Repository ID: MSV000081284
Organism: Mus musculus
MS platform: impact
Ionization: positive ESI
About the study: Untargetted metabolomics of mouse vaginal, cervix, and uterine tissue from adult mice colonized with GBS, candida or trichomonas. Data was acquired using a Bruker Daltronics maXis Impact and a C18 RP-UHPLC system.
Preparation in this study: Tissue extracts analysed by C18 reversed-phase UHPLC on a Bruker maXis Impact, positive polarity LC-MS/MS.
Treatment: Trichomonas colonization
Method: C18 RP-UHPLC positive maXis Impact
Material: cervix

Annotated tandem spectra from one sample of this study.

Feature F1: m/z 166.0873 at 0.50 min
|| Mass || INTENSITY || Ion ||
|| 77.0378 || 6 ||  ||
|| 84.9599 || 29 ||  ||
|| 93.0701 || 6 || C7H9+ loss of C2H3NO2 ||
|| 102.9718 || 6 ||  ||
|| 103.0546 || 73 || C8H7+ loss of CH5NO2 ||
|| 104.0577 || 6 ||  ||
|| 105.0454 || 10 ||  ||
|| 120.0812 || 100 || C8H10N+ loss of CH2O2 ||
|| 121.0839 || 6 ||  ||
|| 142.9859 || 9 ||  ||
Which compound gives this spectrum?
C9H11NO2, [M+H]+: Phenylalanine or an isomer (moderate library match). c1ccc(CC(N)C(=O)O)cc1

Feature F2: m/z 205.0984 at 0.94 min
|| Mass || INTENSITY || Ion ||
|| 117.0579 || 16 ||  ||
|| 118.0654 || 100 || C8H8N+ from *c1c[nH]c2ccccc12 ||
|| 130.0670 || 16 || C9H8N+ indolylmethyl (quinolinium) ||
|| 132.0815 || 26 || C9H10N+ from *Cc1c[nH]c2ccccc12 ||
|| 142.0654 || 24 || C10H8N+ loss of CH5NO2 ||
|| 143.0735 || 35 ||  ||
|| 144.0811 || 44 || C10H10N+ loss of CH3NO2 ||
|| 146.0601 || 79 || C9H8NO+ loss of C2H5NO ||
|| 170.0607 || 16 || C11H8NO+ loss of H2O + NH3 ||
|| 174.9850 || 25 ||  ||
Which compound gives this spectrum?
C11H12N2O2, seen as [M+H]+. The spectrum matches Tryptophan, NC(Cc1c[nH]c2ccccc12)C(=O)O (MSI level 2). A positional isomer or stereoisomer could give the same spectrum.

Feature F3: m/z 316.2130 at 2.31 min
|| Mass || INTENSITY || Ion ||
|| 81.0710 || 12 || C6H9+ ||
|| 84.0813 || 8 || C5H10N+ ||
|| 95.0869 || 3 ||  ||
|| 102.0916 || 100 || C5H12NO+ ||
|| 103.0943 || 4 ||  ||
|| 115.0390 || 11 || C5H7O3+ ||
|| 123.1174 || 33 || C9H15+ ||
|| 124.1196 || 3 ||  ||
|| 128.1077 || 9 || C7H14NO+ ||
|| 316.2130 || 17 || C16H30NO5+ (precursor) ||
Which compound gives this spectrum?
Ion C16H30NO5+, likely [M+H]+ of C16H29NO5; structure open.
Chance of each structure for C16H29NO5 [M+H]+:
COC(=O)CCC(=O)OCCN1C(C)(C)CC(O)CC1(C)C: 11%
CC1(C)CC(OC(=O)CCCC(=O)O)CC(C)(C)N1CCO (in silico): 3%
COC(=O)CCC(=O)OC1CC(C)(C)N(CCO)C(C)(C)C1 (in silico): 3%
other: 83%

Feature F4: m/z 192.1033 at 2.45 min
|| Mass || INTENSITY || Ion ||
|| 106.0659 || 13 || C7H8N+ loss of C4H6O2 ||
|| 107.0489 || 24 || C7H7O+ loss of C4H7NO ||
|| 107.0717 || 9 ||  ||
|| 108.0825 || 15 || C7H10N+ loss of C4H4O2 ||
|| 134.0591 || 24 ||  ||
|| 135.0448 || 26 || C8H7O2+ loss of C3H7N ||
|| 149.0842 || 38 ||  ||
|| 150.0919 || 59 || C9H12NO+ loss of C2H2O ||
|| 188.9745 || 6 ||  ||
|| 192.1037 || 100 || C11H14NO2+ (precursor) ||
Annotation?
Ion formula C11H14NO2+; adduct and structure open. Class: Pyridines and derivatives.

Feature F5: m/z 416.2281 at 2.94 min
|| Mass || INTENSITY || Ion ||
|| 115.0399 || 8 || C5H7O3+ ||
|| 123.1169 || 25 || C9H15+ ||
|| 145.0508 || 24 || C6H9O4+ ||
|| 202.1085 || 100 || C9H16NO4+ ||
|| 203.1113 || 8 ||  ||
|| 216.1236 || 19 || C10H18NO4+ ||
|| 228.1234 || 6 || C11H18NO4+ ||
|| 368.8772 || 8 ||  ||
|| 372.8813 || 9 ||  ||
|| 416.2267 || 12 || C20H34NO8+ (precursor) ||
Annotation?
Ion C20H34NO8+, likely [M+H]+ of C20H33NO8; structure open.
Chance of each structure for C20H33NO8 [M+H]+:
COC(=O)CCC(=O)OC1CC(C)(C)N(CCOC(=O)CCC(=O)O)C(C)(C)C1 (in silico): 21%
other: 79%

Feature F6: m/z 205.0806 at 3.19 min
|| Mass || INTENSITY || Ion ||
|| 84.9601 || 4 ||  ||
|| 106.0661 || 4 ||  ||
|| 131.0615 || 6 || C8H7N2+ loss of C3H6S ||
|| 160.0297 || 4 ||  ||
|| 163.0331 || 15 || C8H7N2S+ loss of C3H6 ||
|| 164.0412 || 100 ||  ||
|| 165.0442 || 8 ||  ||
|| 166.0369 || 4 ||  ||
|| 174.9860 || 13 ||  ||
|| 184.9721 || 6 ||  ||
What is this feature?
Ion C11H13N2S+, likely [M+H]+ of C11H12N2S; structure open.

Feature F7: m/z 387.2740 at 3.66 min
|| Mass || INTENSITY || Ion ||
|| 178.1205 || 18 || C9H17NNaO+ ||
|| 202.1074 || 6 ||  ||
|| 205.1320 || 100 || C10H18N2NaO+ ||
|| 206.1366 || 10 ||  ||
|| 299.9041 || 6 ||  ||
|| 328.9160 || 4 ||  ||
|| 364.9090 || 6 ||  ||
|| 370.8808 || 16 ||  ||
What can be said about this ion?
Ion formula C20H36N4NaO2+; adduct and structure open.

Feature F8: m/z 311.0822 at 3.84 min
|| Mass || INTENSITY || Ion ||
|| 92.0499 || 22 || C6H6N+ ||
|| 108.0449 || 37 || C6H6NO+ ||
|| 154.0622 || 12 || C6H8N3O2+ ||
|| 155.0693 || 8 ||  ||
|| 156.0125 || 41 || C6H6NO2S+ ||
|| 156.0779 || 100 || C6H10N3O2+ ||
|| 173.0595 || 8 ||  ||
|| 218.0243 || 8 || C6H8N3O4S+ loss of C6H7N ||
|| 245.1046 || 11 || C12H13N4O2+ loss of H2O2S ||
|| 311.0820 || 18 || C12H15N4O4S+ (precursor) ||
Best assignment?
Ion formula C12H15N4O4S+; adduct and structure open.

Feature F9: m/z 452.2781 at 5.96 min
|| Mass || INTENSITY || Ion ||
|| 98.9855 || 7 || H4O4P+ ||
|| 135.1161 || 6 ||  ||
|| 149.1349 || 6 ||  ||
|| 280.2669 || 24 || C18H34NO+ ||
|| 311.2595 || 100 || C19H35O3+ ||
|| 312.2655 || 27 ||  ||
|| 313.2665 || 6 ||  ||
|| 387.1510 || 6 ||  ||
|| 405.1563 || 15 ||  ||
|| 423.1740 || 14 ||  ||
Best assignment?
Fragments are those of a lysophosphatidylethanolamine. Mass fits LPE 16:1, C21H42NO7P, as [M+H]+.

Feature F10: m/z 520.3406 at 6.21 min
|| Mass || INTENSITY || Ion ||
|| 86.0968 || 5 || C5H12N+ ||
|| 104.1075 || 23 || C5H14NO+ ||
|| 105.1108 || 2 ||  ||
|| 125.0004 || 6 || C2H6O4P+ ||
|| 184.0745 || 100 || C5H15NO4P+ ||
|| 185.0777 || 6 ||  ||
|| 258.1109 || 3 ||  ||
|| 337.2752 || 4 ||  ||
|| 502.3316 || 3 ||  ||
|| 520.3416 || 18 || C26H51NO7P+ (precursor) ||
Identity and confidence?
[M+H]+ of LPC 18:2, C26H50NO7P (rule-based lipid annotation). Double-bond position and branching are not determined.

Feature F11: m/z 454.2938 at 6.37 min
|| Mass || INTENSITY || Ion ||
|| 85.1010 || 3 ||  ||
|| 95.0867 || 3 ||  ||
|| 155.0111 || 3 ||  ||
|| 173.0228 || 3 ||  ||
|| 216.0652 || 3 ||  ||
|| 282.2815 || 17 || C18H36NO+ ||
|| 283.2852 || 5 ||  ||
|| 313.2747 || 100 || C19H37O3+ ||
|| 314.2788 || 22 ||  ||
|| 315.2837 || 3 ||  ||
What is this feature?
lysophosphatidylethanolamine; LPE 16:0; C21H44NO7P; [M+H]+. The spectrum gives chain length, not branching or attachment site.

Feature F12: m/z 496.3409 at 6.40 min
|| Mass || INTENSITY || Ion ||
|| 86.0970 || 5 || C5H12N+ ||
|| 104.1076 || 24 || C5H14NO+ ||
|| 105.1108 || 2 ||  ||
|| 125.0007 || 6 || C2H6O4P+ ||
|| 184.0745 || 100 || C5H15NO4P+ ||
|| 185.0779 || 6 ||  ||
|| 258.1115 || 3 ||  ||
|| 313.2753 || 5 || C19H37O3+ ||
|| 478.3306 || 4 ||  ||
|| 496.3412 || 17 || C24H51NO7P+ (precursor) ||
What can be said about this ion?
Fragments are those of a lysophosphatidylcholine. Mass fits LPC 16:0, C24H50NO7P, as [M+H]+. The spectrum gives chain length, not branching or attachment site.

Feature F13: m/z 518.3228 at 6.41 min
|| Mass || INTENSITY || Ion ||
|| 86.0970 || 8 || C5H12N+ ||
|| 104.1075 || 51 || C5H14NO+ ||
|| 146.9827 || 19 || C2H5NaO4P+ ||
|| 184.0743 || 7 ||  ||
|| 313.2751 || 26 || C19H37O3+ ||
|| 314.2786 || 6 ||  ||
|| 459.2495 || 100 || C21H41NaO7P+ loss of C3H9N ||
|| 460.2528 || 25 ||  ||
|| 478.3303 || 9 ||  ||
|| 518.3229 || 17 ||  ||
What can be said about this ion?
C24H50NO7P, [M+Na]+: LPC 16:0 or an isomer (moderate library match). The spectrum gives chain length, not branching or attachment site.

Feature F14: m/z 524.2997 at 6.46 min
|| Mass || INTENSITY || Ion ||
|| 88.0394 || 7 || C3H6NO2+ ||
|| 98.9840 || 5 || H4O4P+ ||
|| 155.0114 || 10 || C3H8O5P+ ||
|| 173.0216 || 10 || C3H10O6P+ ||
|| 184.0744 || 100 || C5H15NO4P+ ||
|| 185.0773 || 6 ||  ||
|| 265.2536 || 8 || C18H33O+ ||
|| 339.2903 || 82 || C21H39O3+ ||
|| 340.2942 || 19 ||  ||
|| 352.2860 || 10 || C21H38NO3+ ||
What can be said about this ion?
[M+H]+ of LPS 18:1, C24H46NO9P.

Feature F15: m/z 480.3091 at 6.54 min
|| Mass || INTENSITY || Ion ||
|| 98.9845 || 4 || H4O4P+ ||
|| 104.1075 || 3 ||  ||
|| 155.0105 || 4 || C3H8O5P+ ||
|| 184.0744 || 5 ||  ||
|| 216.0643 || 3 ||  ||
|| 308.2957 || 16 || C20H38NO+ ||
|| 309.3005 || 5 ||  ||
|| 339.2904 || 100 || C21H39O3+ ||
|| 340.2943 || 26 ||  ||
|| 475.2147 || 4 ||  ||
Best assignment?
LPE 18:1, C23H46NO7P, [M+H]+; lysophosphatidylethanolamine by its class-specific fragments. Double-bond position and branching are not determined.

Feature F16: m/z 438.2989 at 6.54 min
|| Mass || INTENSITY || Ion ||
|| 98.9855 || 3 || H4O4P+ ||
|| 155.0117 || 6 || C3H8O5P+ ||
|| 266.2854 || 100 || C18H36N+ ||
|| 267.2886 || 23 ||  ||
|| 268.2917 || 2 ||  ||
|| 284.2966 || 21 || C18H38NO+ ||
|| 285.3004 || 4 ||  ||
|| 364.2616 || 6 || C18H39NO4P+ loss of C3H6O2 ||
|| 420.2893 || 4 || C21H43NO5P+ loss of H2O ||
|| 438.2989 || 10 || C21H45NO6P+ (precursor) ||
Which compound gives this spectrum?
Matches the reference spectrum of LPE O-16:1: C21H44NO6P, ion [M+H]+. The chain is known only by its carbons and double bonds.

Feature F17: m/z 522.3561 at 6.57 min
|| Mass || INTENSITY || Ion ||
|| 86.0970 || 5 || C5H12N+ ||
|| 104.1074 || 24 || C5H14NO+ ||
|| 125.0000 || 6 || C2H6O4P+ ||
|| 184.0744 || 100 || C5H15NO4P+ ||
|| 185.0781 || 6 ||  ||
|| 258.1114 || 3 ||  ||
|| 339.2906 || 6 || C21H39O3+ ||
|| 504.3452 || 4 || C26H51NO6P+ loss of H2O ||
|| 505.3495 || 1 ||  ||
|| 522.3555 || 21 || C26H53NO7P+ (precursor) ||
Which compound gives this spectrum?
LPC 18:1, C26H52NO7P, [M+H]+; lysophosphatidylcholine by its class-specific fragments. The chain is known only by its carbons and double bonds.

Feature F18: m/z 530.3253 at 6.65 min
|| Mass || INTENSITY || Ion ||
|| 105.0721 || 10 ||  ||
|| 119.0878 || 11 ||  ||
|| 131.0851 || 12 || C10H11+ ||
|| 159.1204 || 9 ||  ||
|| 177.1640 || 8 || C13H21+ ||
|| 358.3129 || 23 || C24H40NO+ ||
|| 359.3181 || 8 ||  ||
|| 389.3059 || 100 || C25H41O3+ ||
|| 390.3102 || 42 ||  ||
|| 419.1788 || 12 ||  ||
Identity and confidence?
Lipid: LPE 22:4 (C27H48NO7P, [M+H]+). The chain is known only by its carbons and double bonds.

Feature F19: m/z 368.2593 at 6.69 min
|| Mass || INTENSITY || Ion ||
|| 105.0724 || 4 ||  ||
|| 131.0862 || 4 || C10H11+ ||
|| 146.0960 || 6 || C10H12N+ ||
|| 314.2107 || 6 || C20H28NO2+ loss of C4H6 ||
|| 368.2593 || 100 || C24H34NO2+ (precursor) ||
Which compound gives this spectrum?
Ion formula C24H34NO2+; adduct and structure open.
Chance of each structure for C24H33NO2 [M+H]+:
CCC=CCC(O)C=CC=CC=CC(O)CCN1CCc2ccccc2C1: 23%
other: 77%

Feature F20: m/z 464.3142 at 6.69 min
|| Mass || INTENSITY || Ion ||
|| 155.0110 || 7 || C3H8O5P+ ||
|| 292.3027 || 100 || C20H38N+ ||
|| 293.3048 || 23 ||  ||
|| 310.3127 || 33 || C20H40NO+ ||
|| 311.3187 || 7 ||  ||
|| 390.2804 || 6 || C20H41NO4P+ loss of C3H6O2 ||
|| 419.1783 || 12 ||  ||
|| 437.1909 || 8 ||  ||
|| 446.3014 || 4 ||  ||
|| 464.3153 || 15 || C23H47NO6P+ (precursor) ||
What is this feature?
Ion C23H47NO6P+, likely [M+H]+ of C23H46NO6P; structure open. Class: Glycerophospholipids.
Chance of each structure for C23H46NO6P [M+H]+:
CCCCCC=CCC=CCCCCCCCCNCCOP(=O)(O)OCC(O)CO (in silico): 14%
other: 86%

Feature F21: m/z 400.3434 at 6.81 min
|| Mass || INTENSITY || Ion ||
|| 85.0287 || 24 || C4H5O2+ ||
|| 86.0325 || 1 ||  ||
|| 95.0860 || 1 ||  ||
|| 109.1024 || 1 ||  ||
|| 144.1027 || 4 ||  ||
|| 239.2398 || 1 ||  ||
|| 283.2644 || 100 || C18H35O2+ ||
|| 284.2682 || 12 ||  ||
|| 341.2705 || 5 || C20H37O4+ loss of C3H9N ||
|| 400.3436 || 16 || C23H46NO4+ (precursor) ||
What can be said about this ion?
Ion formula C23H46NO4+; adduct and structure open.

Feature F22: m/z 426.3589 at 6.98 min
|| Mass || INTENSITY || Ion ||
|| 85.0290 || 96 || C4H5O2+ ||
|| 86.0332 || 4 ||  ||
|| 121.1034 || 3 ||  ||
|| 144.1025 || 22 || C7H14NO2+ ||
|| 247.2418 || 4 || C18H31+ ||
|| 265.2541 || 5 || C18H33O+ ||
|| 309.2813 || 13 || C20H37O2+ ||
|| 324.3261 || 6 || C21H42NO+ ||
|| 367.2873 || 11 || C22H39O4+ loss of C3H9N ||
|| 426.3581 || 100 || C25H48NO4+ (precursor) ||
Best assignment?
[M+H]+ of CAR 18:1, C25H47NO4 (rule-based lipid annotation).

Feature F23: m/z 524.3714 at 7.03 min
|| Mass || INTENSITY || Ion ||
|| 86.0967 || 5 || C5H12N+ ||
|| 104.1074 || 24 || C5H14NO+ ||
|| 105.1107 || 2 ||  ||
|| 125.0005 || 6 || C2H6O4P+ ||
|| 184.0742 || 100 || C5H15NO4P+ ||
|| 185.0772 || 6 ||  ||
|| 258.1114 || 3 ||  ||
|| 341.3060 || 5 || C21H41O3+ ||
|| 506.3604 || 4 || C26H53NO6P+ loss of H2O ||
|| 524.3711 || 22 || C26H55NO7P+ (precursor) ||
What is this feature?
Level 3: LPC 18:0 | C26H54NO7P | [M+H]+.

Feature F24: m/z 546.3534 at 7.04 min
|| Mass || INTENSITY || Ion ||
|| 86.0968 || 6 || C5H12N+ ||
|| 104.1073 || 50 || C5H14NO+ ||
|| 146.9823 || 18 || C2H5NaO4P+ ||
|| 184.0738 || 7 ||  ||
|| 341.3064 || 21 || C21H41O3+ ||
|| 342.3086 || 4 ||  ||
|| 487.2800 || 100 || C23H45NaO7P+ loss of C3H9N ||
|| 488.2834 || 27 ||  ||
|| 506.3602 || 6 ||  ||
|| 546.3539 || 18 || C26H54NNaO7P+ (precursor) ||
Best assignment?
Level 3: C26H54NO7P | [M+Na]+ | LPC 18:0 or isomer. Branching and the place of the chain on the backbone are not determined.

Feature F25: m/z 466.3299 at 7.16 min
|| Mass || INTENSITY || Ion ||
|| 155.0119 || 7 || C3H8O5P+ ||
|| 294.3168 || 100 || C20H40N+ ||
|| 295.3212 || 24 ||  ||
|| 312.3271 || 21 || C20H42NO+ ||
|| 313.3321 || 4 ||  ||
|| 392.2943 || 8 || C20H43NO4P+ loss of C3H6O2 ||
|| 448.3199 || 5 || C23H47NO5P+ loss of H2O ||
|| 463.3031 || 12 ||  ||
|| 464.3058 || 5 ||  ||
|| 466.3298 || 13 || C23H49NO6P+ (precursor) ||
Annotation?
Ion C23H49NO6P+, likely [M+H]+ of C23H48NO6P; structure open.
Chance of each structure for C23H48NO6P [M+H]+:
CCCCCCCCC=CCCCCCCCCNCCOP(=O)(O)OCC(O)CO (in silico): 9%
other: 91%

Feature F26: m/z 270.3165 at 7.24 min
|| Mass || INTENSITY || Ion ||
|| 71.0861 || 7 || C5H11+ ||
|| 85.1016 || 15 || C6H13+ ||
|| 136.9338 || 2 ||  ||
|| 172.9503 || 3 ||  ||
|| 190.9645 || 3 ||  ||
|| 270.3157 || 100 || C18H40N+ (precursor) ||
Annotation?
Ion formula C18H40N+; adduct and structure open.

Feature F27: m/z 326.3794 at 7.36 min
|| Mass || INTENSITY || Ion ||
|| 184.2057 || 2 || C12H26N+ ||
|| 186.1955 || 1 ||  ||
|| 186.2225 || 19 || C12H28N+ ||
|| 187.2274 || 3 ||  ||
|| 326.3797 || 100 || C22H48N+ (precursor) ||
Annotation?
[M]+ of C22H48N: Didecyl-dimethylammonium, CCCCCCCCCC[N+](C)(C)CCCCCCCCCC, or an isomer much like it.
Chance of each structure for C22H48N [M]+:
Didecyl-dimethylammonium, CCCCCCCCCC[N+](C)(C)CCCCCCCCCC: 96%
other: 4%

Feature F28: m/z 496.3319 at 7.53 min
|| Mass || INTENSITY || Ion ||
|| 132.1028 || 73 || C6H14NO2+ ||
|| 150.1134 || 58 || C6H16NO3+ ||
|| 212.0599 || 81 || C6H14NO5S+ ||
|| 213.0641 || 9 ||  ||
|| 230.0699 || 100 || C6H16NO6S+ ||
|| 231.0739 || 14 ||  ||
|| 311.2956 || 52 || C20H39O2+ ||
|| 312.2996 || 16 ||  ||
|| 416.3751 || 11 || C24H50NO4+ loss of SO3 ||
|| 496.3334 || 9 || C24H50NO7S+ (precursor) ||
Which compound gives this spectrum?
Ion C24H50NO7S+, likely [M+H]+ of C24H49NO7S; structure open.
Chance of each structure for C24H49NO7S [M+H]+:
CCCCCCCCCCCCCCCCCC(=O)OCCN(CCO)CCOS(=O)(=O)O (in silico): 21%
other: 79%

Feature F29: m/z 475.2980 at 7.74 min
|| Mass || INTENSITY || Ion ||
|| 251.0478 || 74 || C12H12O4P+ ||
|| 252.0512 || 14 ||  ||
|| 307.1107 || 100 || C16H20O4P+ ||
|| 308.1149 || 20 ||  ||
|| 309.1172 || 3 ||  ||
|| 311.2928 || 4 ||  ||
|| 363.1731 || 98 || C20H28O4P+ ||
|| 364.1760 || 20 ||  ||
|| 419.2330 || 14 ||  ||
|| 420.2473 || 4 ||  ||
What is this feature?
Ion C28H44O4P+, likely [M+H]+ of C28H43O4P; structure open.
Chance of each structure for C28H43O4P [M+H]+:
bis(2,4-ditert-butylphenyl) hydrogen phosphate, CC(C)(C)c1ccc(OP(=O)(O)Oc2ccc(C(C)(C)C)cc2C(C)(C)C)c(C(C)(C)C)c1: 30%
bis(2,6-ditert-butylphenyl) hydrogen phosphate, CC(C)(C)c1cccc(C(C)(C)C)c1OP(=O)(O)Oc1c(C(C)(C)C)cccc1C(C)(C)C: 7%
CC(C)(C)CC(C)(C)c1ccc(OP(=O)(O)Oc2ccc(C(C)(C)CC(C)(C)C)cc2)cc1: 4%
bis(3,5-ditert-butylphenyl) hydrogen phosphate, CC(C)(C)c1cc(OP(=O)(O)Oc2cc(C(C)(C)C)cc(C(C)(C)C)c2)cc(C(C)(C)C)c1: 3%
other: 56%

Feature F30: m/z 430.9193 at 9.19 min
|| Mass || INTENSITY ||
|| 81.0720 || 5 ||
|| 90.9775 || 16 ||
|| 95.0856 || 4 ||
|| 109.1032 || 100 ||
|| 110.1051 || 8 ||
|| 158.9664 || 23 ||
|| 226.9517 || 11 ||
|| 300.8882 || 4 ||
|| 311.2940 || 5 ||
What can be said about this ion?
Unassigned.

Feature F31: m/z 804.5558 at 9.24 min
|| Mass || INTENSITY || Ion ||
|| 146.9840 || 42 || C4H4O4P+ ||
|| 184.0766 || 100 || C12H10NO+ ||
|| 621.4904 || 49 ||  ||
|| 622.4951 || 27 ||  ||
|| 745.4901 || 47 ||  ||
|| 746.4885 || 21 ||  ||
|| 801.5593 || 36 ||  ||
|| 802.0580 || 41 ||  ||
|| 802.5580 || 15 ||  ||
|| 804.5591 || 60 || C44H80NNaO8P+ (precursor) ||
Annotation?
Ion formula C44H80NNaO8P+; adduct and structure open. Class: Glycerophospholipids.

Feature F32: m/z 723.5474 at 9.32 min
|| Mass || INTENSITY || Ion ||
|| 146.9857 || 27 || C4H4O4P+ ||
|| 184.0767 || 34 || C12H10NO+ ||
|| 361.2805 || 7 ||  ||
|| 540.4832 || 100 || C36H62NO2+ ||
|| 541.4843 || 34 ||  ||
|| 664.4067 || 7 ||  ||
|| 664.4749 || 68 || C36H68NNaO6P+ loss of C3H9N ||
|| 665.4797 || 30 ||  ||
|| 666.4828 || 11 ||  ||
|| 723.5487 || 40 || C39H77N2NaO6P+ (precursor) ||
Identity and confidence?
Ion C39H77N2NaO6P+, likely [M+Na]+ of C39H77N2O6P; structure open.

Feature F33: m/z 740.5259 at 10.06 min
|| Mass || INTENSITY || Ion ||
|| 95.0875 || 8 ||  ||
|| 123.1172 || 8 || C9H15+ ||
|| 164.0111 || 13 || C4H7NO4P+ ||
|| 226.9518 || 12 ||  ||
|| 263.2398 || 12 || C18H31O+ ||
|| 265.9679 || 12 ||  ||
|| 599.5088 || 100 || C39H67O4+ ||
|| 600.5143 || 55 || C35H71NO4P+ ||
|| 601.5190 || 10 ||  ||
|| 737.5080 || 12 ||  ||
Identity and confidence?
Fragments are those of a phosphatidylethanolamine. Mass fits PE 36:4, C41H74NO8P, as [M+H]+. Only the total of carbons and double bonds is known.

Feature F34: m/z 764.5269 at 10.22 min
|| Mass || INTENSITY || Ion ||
|| 164.0119 || 13 || C4H7NO4P+ ||
|| 226.9549 || 21 ||  ||
|| 313.2792 || 10 ||  ||
|| 354.2793 || 8 ||  ||
|| 623.5114 || 100 || C41H67O4+ ||
|| 624.5153 || 56 || C37H71NO4P+ ||
|| 625.5149 || 12 ||  ||
|| 761.1838 || 8 ||  ||
|| 761.5135 || 8 ||  ||
|| 762.5200 || 9 ||  ||
Which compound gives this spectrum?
Ion formula C43H75NO8P+; adduct and structure open.

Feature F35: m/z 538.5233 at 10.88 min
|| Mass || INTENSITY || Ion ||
|| 129.9897 || 9 ||  ||
|| 158.9666 || 6 ||  ||
|| 197.9806 || 4 ||  ||
|| 252.2709 || 10 || C17H34N+ ||
|| 264.2712 || 100 || C18H34N+ ||
|| 265.2746 || 16 ||  ||
|| 265.9629 || 4 ||  ||
|| 282.2834 || 15 ||  ||
|| 283.2845 || 3 ||  ||
|| 536.6185 || 8 ||  ||
Best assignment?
Level 3: Cer 18:1;O2/16:0 | C34H67NO3 | [M+H]+. Double-bond positions are not determined.

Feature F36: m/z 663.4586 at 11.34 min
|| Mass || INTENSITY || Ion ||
|| 226.9536 || 10 ||  ||
|| 439.2074 || 33 || C26H32O4P+ ||
|| 495.2694 || 100 || C30H40O4P+ ||
|| 496.2724 || 34 ||  ||
|| 551.3328 || 75 || C34H48O4P+ ||
|| 552.3361 || 33 ||  ||
|| 553.3392 || 6 ||  ||
|| 607.3984 || 46 ||  ||
|| 608.3983 || 20 ||  ||
|| 663.4567 || 23 || C42H64O4P+ (precursor) ||
What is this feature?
Putatively Tris(2,4-di-tert-butylphenyl)phosphate (C42H63O4P, [M+H]+): CC(C)(C)c1ccc(OP(=O)(Oc2ccc(C(C)(C)C)cc2C(C)(C)C)Oc2ccc(C(C)(C)C)cc2C(C)(C)C)c(C(C)(C)C)c1 Regioisomers cannot be ruled out by MS2.

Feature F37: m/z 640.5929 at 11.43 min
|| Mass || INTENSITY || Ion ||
|| 129.9878 || 5 ||  ||
|| 226.9499 || 4 ||  ||
|| 255.2340 || 34 || C16H31O2+ ||
|| 256.2397 || 7 ||  ||
|| 265.9666 || 5 ||  ||
|| 283.2665 || 100 || C18H35O2+ ||
|| 284.2685 || 22 ||  ||
|| 311.2994 || 34 ||  ||
|| 312.2990 || 7 ||  ||
|| 640.5889 || 30 || C39H78NO5+ (precursor) ||
What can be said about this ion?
Best ion formula, uncertain: C39H78NO5+.

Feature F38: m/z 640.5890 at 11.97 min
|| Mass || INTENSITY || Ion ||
|| 129.9894 || 5 ||  ||
|| 226.9504 || 4 ||  ||
|| 255.2343 || 40 || C16H31O2+ ||
|| 256.2361 || 7 ||  ||
|| 265.9645 || 5 ||  ||
|| 283.2647 || 100 || C18H35O2+ ||
|| 284.2687 || 20 ||  ||
|| 311.2962 || 36 || C20H39O2+ ||
|| 312.2981 || 9 ||  ||
|| 640.5900 || 30 || C39H78NO5+ (precursor) ||
What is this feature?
Best ion formula, uncertain: C39H78NO5+.
